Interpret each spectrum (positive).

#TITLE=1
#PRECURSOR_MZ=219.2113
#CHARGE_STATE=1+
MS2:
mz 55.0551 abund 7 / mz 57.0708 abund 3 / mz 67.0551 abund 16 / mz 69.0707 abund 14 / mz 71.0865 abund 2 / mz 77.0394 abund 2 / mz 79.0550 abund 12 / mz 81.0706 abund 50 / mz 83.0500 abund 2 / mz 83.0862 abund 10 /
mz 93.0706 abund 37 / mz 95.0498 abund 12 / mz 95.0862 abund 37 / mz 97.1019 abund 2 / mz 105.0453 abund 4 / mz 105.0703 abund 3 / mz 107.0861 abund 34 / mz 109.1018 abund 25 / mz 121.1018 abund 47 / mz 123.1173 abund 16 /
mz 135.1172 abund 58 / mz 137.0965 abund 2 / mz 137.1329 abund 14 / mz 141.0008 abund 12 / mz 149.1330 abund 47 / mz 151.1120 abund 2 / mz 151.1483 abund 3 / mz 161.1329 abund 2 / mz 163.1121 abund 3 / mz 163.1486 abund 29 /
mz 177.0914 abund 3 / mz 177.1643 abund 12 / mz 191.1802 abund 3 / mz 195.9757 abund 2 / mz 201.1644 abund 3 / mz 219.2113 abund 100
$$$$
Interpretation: Ion formula C16H27+; adduct and structure open. Observed at 14.8 min.
Annotated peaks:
55.0551 C4H7+
57.0708 C4H9+
67.0551 C5H7+
69.0707 C5H9+
79.0550 C6H7+
81.0706 C6H9+
83.0862 C6H11+
93.0706 C7H9+
95.0862 C7H11+
105.0703 C8H9+
107.0861 C8H11+
109.1018 C8H13+
121.1018 C9H13+ (C7H14 lost)
123.1173 C9H15+ (C7H12 lost)
135.1172 C10H15+ (C6H12 lost)
137.1329 C10H17+ (C6H10 lost)
149.1330 C11H17+ (C5H10 lost)
151.1483 C11H19+ (C5H8 lost)
163.1486 C12H19+ (C4H8 lost)
177.1643 C13H21+ (C3H6 lost)
191.1802 C14H23+ (C2H4 lost)
219.2113 C16H27+ (precursor)

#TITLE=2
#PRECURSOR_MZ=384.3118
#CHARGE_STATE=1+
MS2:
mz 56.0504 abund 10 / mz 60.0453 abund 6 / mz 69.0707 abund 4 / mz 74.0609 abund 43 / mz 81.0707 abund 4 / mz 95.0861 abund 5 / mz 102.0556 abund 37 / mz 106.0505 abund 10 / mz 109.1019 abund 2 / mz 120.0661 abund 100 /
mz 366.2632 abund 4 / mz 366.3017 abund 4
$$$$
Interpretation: Ion formula C22H42NO4+; adduct and structure open. Observed at 14.8 min.
Annotated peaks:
56.0504 C3H6N+
60.0453 C2H6NO+
69.0707 C5H9+
74.0609 C3H8NO+
95.0861 C7H11+
102.0556 C4H8NO2+
106.0505 C3H8NO3+
120.0661 C4H10NO3+
366.3017 C22H40NO3+ (H2O lost)

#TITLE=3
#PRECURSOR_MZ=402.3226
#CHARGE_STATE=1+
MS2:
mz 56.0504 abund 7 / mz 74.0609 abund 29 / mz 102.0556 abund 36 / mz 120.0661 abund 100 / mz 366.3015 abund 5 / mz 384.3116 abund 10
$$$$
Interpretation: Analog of 3-hydroxyhexadecanoyl threonine (CCCCCCCCCCCCCC(O)CC(=O)NC(C(=O)O)C(C)O); mass difference +28.0313, +C2H4. That gives C22H43NO5 ([M+H]+). Reads as C2H4 more (chain two carbons longer, or two methyls). Observed at 14.8 min.
Annotated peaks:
56.0504 C3H6N+
74.0609 C3H8NO+
102.0556 C4H8NO2+
120.0661 C4H10NO3+
366.3015 C22H40NO3+ (2 H2O lost)
384.3116 C22H42NO4+ (H2O lost)

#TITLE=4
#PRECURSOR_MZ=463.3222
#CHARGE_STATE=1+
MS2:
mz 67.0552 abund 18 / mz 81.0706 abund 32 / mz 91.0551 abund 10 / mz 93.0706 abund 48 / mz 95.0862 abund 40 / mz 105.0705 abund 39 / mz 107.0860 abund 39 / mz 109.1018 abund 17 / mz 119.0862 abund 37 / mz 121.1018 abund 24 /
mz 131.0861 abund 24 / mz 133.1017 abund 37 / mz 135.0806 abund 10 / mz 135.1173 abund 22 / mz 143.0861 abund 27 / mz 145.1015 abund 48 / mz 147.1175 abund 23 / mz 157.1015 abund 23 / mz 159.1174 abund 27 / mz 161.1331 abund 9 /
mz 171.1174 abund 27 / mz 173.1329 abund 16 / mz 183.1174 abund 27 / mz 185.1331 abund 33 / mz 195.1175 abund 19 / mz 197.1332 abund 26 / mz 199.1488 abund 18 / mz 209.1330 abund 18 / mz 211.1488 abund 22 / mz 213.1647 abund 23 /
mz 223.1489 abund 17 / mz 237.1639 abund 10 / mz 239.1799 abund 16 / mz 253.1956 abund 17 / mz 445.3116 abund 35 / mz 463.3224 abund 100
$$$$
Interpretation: Tentative composition C31H43O3+. Observed at 14.8 min.
Annotated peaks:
67.0552 C5H7+
81.0706 C6H9+
91.0551 C7H7+
93.0706 C7H9+
95.0862 C7H11+
105.0705 C8H9+
107.0860 C8H11+
109.1018 C8H13+
119.0862 C9H11+
121.1018 C9H13+
131.0861 C10H11+
133.1017 C10H13+
135.0806 C9H11O+
135.1173 C10H15+
143.0861 C11H11+
145.1015 C11H13+
147.1175 C11H15+
157.1015 C12H13+
159.1174 C12H15+
161.1331 C12H17+
171.1174 C13H15+
173.1329 C13H17+
183.1174 C14H15+
185.1331 C14H17+
195.1175 C15H15+
197.1332 C15H17+
199.1488 C15H19+
209.1330 C16H17+
211.1488 C16H19+
213.1647 C16H21+
223.1489 C17H19+
237.1639 C18H21+
239.1799 C18H23+
253.1956 C19H25+
445.3116 C31H41O2+ (H2O lost)
463.3224 C31H43O3+ (precursor)

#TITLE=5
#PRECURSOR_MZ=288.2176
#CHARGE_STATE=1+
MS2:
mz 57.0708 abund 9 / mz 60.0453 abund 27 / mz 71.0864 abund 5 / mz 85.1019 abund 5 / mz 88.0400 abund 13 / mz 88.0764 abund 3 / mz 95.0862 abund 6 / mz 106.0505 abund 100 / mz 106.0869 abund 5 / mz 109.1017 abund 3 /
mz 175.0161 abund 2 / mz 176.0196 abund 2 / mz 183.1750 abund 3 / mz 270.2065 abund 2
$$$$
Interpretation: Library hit: CCCCCCCCCCCC(=O)NC(CO)C(=O)O; C15H29NO4; [M+H]+. Chain isomers are possible. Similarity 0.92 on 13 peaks. Observed at 14.8 min.
Annotated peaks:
57.0708 C4H9+
60.0453 C2H6NO+
71.0864 C5H11+
85.1019 C6H13+
88.0400 C3H6NO2+
95.0862 C7H11+
106.0505 C3H8NO3+
106.0869 C4H12NO2+
109.1017 C8H13+
183.1750 C12H23O+
270.2065 C15H28NO3+ (H2O lost)

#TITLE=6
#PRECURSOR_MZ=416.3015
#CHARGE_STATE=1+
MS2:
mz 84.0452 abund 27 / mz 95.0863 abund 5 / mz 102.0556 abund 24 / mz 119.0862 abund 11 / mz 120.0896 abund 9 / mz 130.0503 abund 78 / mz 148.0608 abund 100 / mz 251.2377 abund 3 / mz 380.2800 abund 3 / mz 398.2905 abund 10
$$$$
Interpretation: C22H42NO6+; most likely C22H41NO6 as [M+H]+. No structure assigned. Class: Carboxylic acids and derivatives. Observed at 14.8 min.
Structure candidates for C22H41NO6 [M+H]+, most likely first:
CCCCCCCCCCCCCCC(O)CC(=O)NC(CCC(=O)O)C(=O)O (in silico) 19%
something else 81%
Annotated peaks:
84.0452 C4H6NO+
95.0863 C7H11+
102.0556 C4H8NO2+
119.0862 C9H11+
130.0503 C5H8NO3+
148.0608 C5H10NO4+
398.2905 C22H40NO5+ (H2O lost)

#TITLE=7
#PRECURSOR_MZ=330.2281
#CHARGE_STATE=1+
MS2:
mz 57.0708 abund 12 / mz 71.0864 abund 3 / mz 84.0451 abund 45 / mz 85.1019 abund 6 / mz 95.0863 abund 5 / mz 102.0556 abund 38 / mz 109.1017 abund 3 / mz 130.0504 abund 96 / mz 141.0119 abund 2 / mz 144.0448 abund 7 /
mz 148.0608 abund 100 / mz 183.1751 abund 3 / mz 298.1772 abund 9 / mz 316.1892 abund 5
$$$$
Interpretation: C17H31NO5, seen as [M+H]+. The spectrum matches glutamate dodecanoic acid, CCCCCCCCCCCC(=O)NC(CCC(=O)O)C(=O)O (MSI level 2). Chain, branch and double-bond positions are not determined. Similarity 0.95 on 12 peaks. Observed at 14.9 min.
Annotated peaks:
57.0708 C4H9+
71.0864 C5H11+
84.0451 C4H6NO+
85.1019 C6H13+
95.0863 C7H11+
102.0556 C4H8NO2+
109.1017 C8H13+
130.0504 C5H8NO3+
148.0608 C5H10NO4+
183.1751 C12H23O+

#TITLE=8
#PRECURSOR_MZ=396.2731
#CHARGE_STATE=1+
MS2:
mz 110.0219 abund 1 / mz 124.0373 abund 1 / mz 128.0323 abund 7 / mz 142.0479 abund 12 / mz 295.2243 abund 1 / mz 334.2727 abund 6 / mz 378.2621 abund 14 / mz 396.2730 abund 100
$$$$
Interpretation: Ion formula C20H39NNaO5+; adduct and structure open. Observed at 14.9 min.
Annotated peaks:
110.0219 C3H5NNaO2+
124.0373 C4H7NNaO2+
128.0323 C3H7NNaO3+
142.0479 C4H9NNaO3+
334.2727 C19H37NNaO2+ (CH2O3 lost)
378.2621 C20H37NNaO4+ (H2O lost)
396.2730 C20H39NNaO5+ (precursor)

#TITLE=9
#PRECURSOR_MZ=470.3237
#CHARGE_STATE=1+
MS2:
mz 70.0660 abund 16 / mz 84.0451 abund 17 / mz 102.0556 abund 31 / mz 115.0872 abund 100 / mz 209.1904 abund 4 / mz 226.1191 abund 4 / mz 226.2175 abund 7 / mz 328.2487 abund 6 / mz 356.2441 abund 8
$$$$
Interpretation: C24H44N3O6+; most likely C24H43N3O6 as [M+H]+. No structure assigned. Observed at 14.9 min.
Annotated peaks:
70.0660 C4H8N+
84.0451 C4H6NO+
102.0556 C4H8NO2+
115.0872 C5H11N2O+
226.1191 C10H16N3O3+
226.2175 C14H28NO+
328.2487 C18H34NO4+
356.2441 C19H34NO5+

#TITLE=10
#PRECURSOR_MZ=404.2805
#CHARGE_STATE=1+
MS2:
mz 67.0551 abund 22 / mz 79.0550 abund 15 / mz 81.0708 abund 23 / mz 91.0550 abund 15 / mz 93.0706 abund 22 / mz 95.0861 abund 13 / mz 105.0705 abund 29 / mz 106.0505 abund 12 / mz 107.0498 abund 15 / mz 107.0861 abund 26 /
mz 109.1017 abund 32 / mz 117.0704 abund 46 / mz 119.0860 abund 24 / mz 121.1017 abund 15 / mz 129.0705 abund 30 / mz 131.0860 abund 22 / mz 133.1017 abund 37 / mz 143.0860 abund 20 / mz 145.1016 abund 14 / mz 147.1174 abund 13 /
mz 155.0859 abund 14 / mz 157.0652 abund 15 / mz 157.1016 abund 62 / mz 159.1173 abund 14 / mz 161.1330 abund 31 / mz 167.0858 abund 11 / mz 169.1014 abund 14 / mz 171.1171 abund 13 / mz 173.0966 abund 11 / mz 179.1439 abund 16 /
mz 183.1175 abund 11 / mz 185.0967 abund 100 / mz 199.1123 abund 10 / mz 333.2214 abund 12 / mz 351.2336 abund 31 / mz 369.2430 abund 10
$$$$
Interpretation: Ion formula C24H38NO4+; adduct and structure open. Observed at 14.9 min.
Annotated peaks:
67.0551 C5H7+
79.0550 C6H7+
81.0708 C6H9+
91.0550 C7H7+
93.0706 C7H9+
95.0861 C7H11+
105.0705 C8H9+
107.0498 C7H7O+
107.0861 C8H11+
109.1017 C8H13+
117.0704 C9H9+
119.0860 C9H11+
121.1017 C9H13+
129.0705 C10H9+
131.0860 C10H11+
133.1017 C10H13+
143.0860 C11H11+
145.1016 C11H13+
147.1174 C11H15+
155.0859 C12H11+
157.0652 C11H9O+
157.1016 C12H13+
159.1173 C12H15+
161.1330 C12H17+
167.0858 C13H11+
169.1014 C13H13+
171.1171 C13H15+
173.0966 C12H13O+
179.1439 C12H19O+
183.1175 C14H15+
185.0967 C13H13O+
199.1123 C14H15O+
351.2336 C24H31O2+ (2 H2O + NH3 lost)
369.2430 C24H33O3+ (H2O + NH3 lost)

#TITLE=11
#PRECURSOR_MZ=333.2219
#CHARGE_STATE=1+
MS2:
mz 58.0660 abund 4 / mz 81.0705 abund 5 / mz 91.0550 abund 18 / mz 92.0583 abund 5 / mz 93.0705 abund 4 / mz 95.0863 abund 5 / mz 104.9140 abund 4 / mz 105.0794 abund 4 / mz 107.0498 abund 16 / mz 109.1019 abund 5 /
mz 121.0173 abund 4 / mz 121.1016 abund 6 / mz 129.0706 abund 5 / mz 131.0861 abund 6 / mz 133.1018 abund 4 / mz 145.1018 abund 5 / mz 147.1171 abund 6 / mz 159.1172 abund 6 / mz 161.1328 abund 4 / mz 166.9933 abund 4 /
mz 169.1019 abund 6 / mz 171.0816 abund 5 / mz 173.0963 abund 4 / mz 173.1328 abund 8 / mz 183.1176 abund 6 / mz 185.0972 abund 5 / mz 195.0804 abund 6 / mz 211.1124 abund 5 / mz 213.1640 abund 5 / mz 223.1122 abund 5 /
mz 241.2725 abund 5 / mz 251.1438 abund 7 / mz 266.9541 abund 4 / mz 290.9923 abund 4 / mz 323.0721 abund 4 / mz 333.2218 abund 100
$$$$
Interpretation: Ion formula C24H29O+; adduct and structure open. This ion alone may not settle the call. Observed at 15.0 min.
Annotated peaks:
81.0705 C6H9+
91.0550 C7H7+
93.0705 C7H9+
95.0863 C7H11+
107.0498 C7H7O+
109.1019 C8H13+
121.1016 C9H13+
129.0706 C10H9+
131.0861 C10H11+
133.1018 C10H13+
145.1018 C11H13+
147.1171 C11H15+
159.1172 C12H15+
161.1328 C12H17+
169.1019 C13H13+
171.0816 C12H11O+
173.0963 C12H13O+
173.1328 C13H17+
183.1176 C14H15+
185.0972 C13H13O+
195.0804 C14H11O+
211.1124 C15H15O+
213.1640 C16H21+
223.1122 C16H15O+
251.1438 C18H19O+ (C6H10 lost)
333.2218 C24H29O+ (precursor)

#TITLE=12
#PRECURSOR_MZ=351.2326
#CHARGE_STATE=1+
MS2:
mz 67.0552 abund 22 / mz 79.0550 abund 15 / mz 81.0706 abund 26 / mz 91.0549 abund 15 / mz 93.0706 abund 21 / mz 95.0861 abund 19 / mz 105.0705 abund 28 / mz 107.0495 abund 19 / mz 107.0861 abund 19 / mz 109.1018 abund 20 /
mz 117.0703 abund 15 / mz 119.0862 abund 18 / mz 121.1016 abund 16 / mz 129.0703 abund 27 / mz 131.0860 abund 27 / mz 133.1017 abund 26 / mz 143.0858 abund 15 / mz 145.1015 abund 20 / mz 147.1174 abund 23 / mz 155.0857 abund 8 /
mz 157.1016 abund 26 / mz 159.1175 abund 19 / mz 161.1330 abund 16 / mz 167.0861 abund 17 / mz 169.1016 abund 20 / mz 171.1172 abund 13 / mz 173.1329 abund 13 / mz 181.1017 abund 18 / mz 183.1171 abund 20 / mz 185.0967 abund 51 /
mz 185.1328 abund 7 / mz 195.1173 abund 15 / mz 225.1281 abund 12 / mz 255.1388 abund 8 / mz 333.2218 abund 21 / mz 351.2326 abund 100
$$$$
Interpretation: Ion formula C24H31O2+; adduct and structure open. Observed at 15.0 min.
Annotated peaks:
67.0552 C5H7+
79.0550 C6H7+
81.0706 C6H9+
91.0549 C7H7+
93.0706 C7H9+
95.0861 C7H11+
105.0705 C8H9+
107.0495 C7H7O+
107.0861 C8H11+
109.1018 C8H13+
117.0703 C9H9+
119.0862 C9H11+
121.1016 C9H13+
129.0703 C10H9+
131.0860 C10H11+
133.1017 C10H13+
143.0858 C11H11+
145.1015 C11H13+
147.1174 C11H15+
155.0857 C12H11+
157.1016 C12H13+
159.1175 C12H15+
161.1330 C12H17+
167.0861 C13H11+
169.1016 C13H13+
171.1172 C13H15+
173.1329 C13H17+
181.1017 C14H13+
183.1171 C14H15+
185.0967 C13H13O+
185.1328 C14H17+
195.1173 C15H15+
225.1281 C16H17O+
255.1388 C17H19O2+ (C7H12 lost)
333.2218 C24H29O+ (H2O lost)
351.2326 C24H31O2+ (precursor)

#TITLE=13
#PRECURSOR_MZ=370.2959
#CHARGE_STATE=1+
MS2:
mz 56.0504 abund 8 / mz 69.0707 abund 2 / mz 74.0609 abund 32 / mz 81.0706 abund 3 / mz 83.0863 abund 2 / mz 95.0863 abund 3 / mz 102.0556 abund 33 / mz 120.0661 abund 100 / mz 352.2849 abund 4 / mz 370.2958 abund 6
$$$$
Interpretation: Lipid FA 17:1 amide of threonine (C21H39NO4, [M+H]+), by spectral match. Observed at 15.0 min.
Annotated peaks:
56.0504 C3H6N+
69.0707 C5H9+
74.0609 C3H8NO+
81.0706 C6H9+
83.0863 C6H11+
95.0863 C7H11+
102.0556 C4H8NO2+
120.0661 C4H10NO3+
370.2958 C21H40NO4+ (precursor)

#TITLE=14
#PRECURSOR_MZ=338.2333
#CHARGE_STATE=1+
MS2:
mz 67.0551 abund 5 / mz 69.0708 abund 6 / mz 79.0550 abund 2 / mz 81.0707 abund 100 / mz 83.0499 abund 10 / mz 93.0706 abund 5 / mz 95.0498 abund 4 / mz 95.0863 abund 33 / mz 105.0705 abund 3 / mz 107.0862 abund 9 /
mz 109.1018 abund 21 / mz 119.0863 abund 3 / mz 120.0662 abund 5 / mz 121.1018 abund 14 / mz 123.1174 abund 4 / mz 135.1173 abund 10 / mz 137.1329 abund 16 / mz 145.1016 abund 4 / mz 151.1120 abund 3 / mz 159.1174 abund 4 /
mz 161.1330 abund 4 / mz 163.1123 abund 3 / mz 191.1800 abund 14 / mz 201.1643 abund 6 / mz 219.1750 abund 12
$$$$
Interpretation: Ion formula C19H32NO4+; adduct and structure open. Observed at 15.0 min.
Annotated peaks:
67.0551 C5H7+
69.0708 C5H9+
81.0707 C6H9+
83.0499 C5H7O+
93.0706 C7H9+
95.0498 C6H7O+
95.0863 C7H11+
107.0862 C8H11+
109.1018 C8H13+
120.0662 C4H10NO3+
121.1018 C9H13+
135.1173 C10H15+
137.1329 C10H17+
145.1016 C11H13+
159.1174 C12H15+
161.1330 C12H17+
191.1800 C14H23+
201.1643 C15H21+
219.1750 C15H23O+

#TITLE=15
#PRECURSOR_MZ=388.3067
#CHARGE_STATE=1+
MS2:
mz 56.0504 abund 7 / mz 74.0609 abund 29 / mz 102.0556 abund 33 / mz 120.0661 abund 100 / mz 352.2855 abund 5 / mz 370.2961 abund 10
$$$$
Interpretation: C21H42NO5+; most likely C21H41NO5 as [M+H]+. No structure assigned. Observed at 15.0 min.
Annotated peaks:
56.0504 C3H6N+
74.0609 C3H8NO+
102.0556 C4H8NO2+
120.0661 C4H10NO3+
352.2855 C21H38NO3+ (2 H2O lost)
370.2961 C21H40NO4+ (H2O lost)

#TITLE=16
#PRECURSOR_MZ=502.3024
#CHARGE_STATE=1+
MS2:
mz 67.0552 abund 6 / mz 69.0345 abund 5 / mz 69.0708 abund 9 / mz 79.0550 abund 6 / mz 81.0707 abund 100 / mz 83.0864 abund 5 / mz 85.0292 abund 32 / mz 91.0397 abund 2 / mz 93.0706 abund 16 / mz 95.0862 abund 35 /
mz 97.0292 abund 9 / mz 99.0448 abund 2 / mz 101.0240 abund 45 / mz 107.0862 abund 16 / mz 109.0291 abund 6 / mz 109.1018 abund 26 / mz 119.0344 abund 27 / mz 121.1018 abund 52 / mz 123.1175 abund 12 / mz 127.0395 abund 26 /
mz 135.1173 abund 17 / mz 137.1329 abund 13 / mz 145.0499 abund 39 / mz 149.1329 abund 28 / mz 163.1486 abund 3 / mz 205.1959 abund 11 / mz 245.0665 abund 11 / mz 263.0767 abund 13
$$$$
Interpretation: C25H44NO9+; most likely C25H40O9 as [M+NH4]+. No structure assigned. Observed at 15.0 min.
Annotated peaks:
67.0552 C5H7+
69.0345 C4H5O+
69.0708 C5H9+
79.0550 C6H7+
81.0707 C6H9+
83.0864 C6H11+
85.0292 C4H5O2+
93.0706 C7H9+
95.0862 C7H11+
97.0292 C5H5O2+
101.0240 C4H5O3+
107.0862 C8H11+
109.0291 C6H5O2+
109.1018 C8H13+
119.0344 C4H7O4+
121.1018 C9H13+
123.1175 C9H15+
127.0395 C6H7O3+
135.1173 C10H15+
137.1329 C10H17+
145.0499 C6H9O4+
149.1329 C11H17+
205.1959 C15H25+
245.0665 C10H13O7+
263.0767 C10H15O8+

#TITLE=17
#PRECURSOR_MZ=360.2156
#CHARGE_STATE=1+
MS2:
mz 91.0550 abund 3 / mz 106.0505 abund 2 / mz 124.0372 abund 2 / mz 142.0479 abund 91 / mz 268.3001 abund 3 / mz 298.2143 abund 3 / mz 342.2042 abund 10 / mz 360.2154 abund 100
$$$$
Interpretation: C19H31NNaO4+; most likely C19H31NO4 as [M+Na]+. No structure assigned. Observed at 15.0 min.
Annotated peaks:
142.0479 C4H9NNaO3+
360.2154 C19H31NNaO4+ (precursor)

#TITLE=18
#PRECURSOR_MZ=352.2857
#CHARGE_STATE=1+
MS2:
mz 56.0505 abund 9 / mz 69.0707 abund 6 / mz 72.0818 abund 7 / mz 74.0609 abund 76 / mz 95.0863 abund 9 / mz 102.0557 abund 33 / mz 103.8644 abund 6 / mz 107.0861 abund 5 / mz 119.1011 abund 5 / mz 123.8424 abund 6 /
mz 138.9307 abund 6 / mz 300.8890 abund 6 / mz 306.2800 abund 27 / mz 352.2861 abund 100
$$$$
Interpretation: Ion formula C21H38NO3+; adduct and structure open. Observed at 15.0 min.
Annotated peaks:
56.0505 C3H6N+
69.0707 C5H9+
72.0818 C4H10N+
74.0609 C3H8NO+
95.0863 C7H11+
102.0557 C4H8NO2+
107.0861 C8H11+
306.2800 C20H36NO+ (CH2O2 lost)
352.2861 C21H38NO3+ (precursor)

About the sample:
Source: Bacillus amyloliquefaciens
Instrument: Q Exactive
Preparation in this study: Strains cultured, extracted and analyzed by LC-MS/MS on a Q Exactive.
Strain: GZYCT-4
Title: Tiny Earth JGI strains Batch 1
Keywords: Tiny Earth, JGI, Antibiotic Discovery
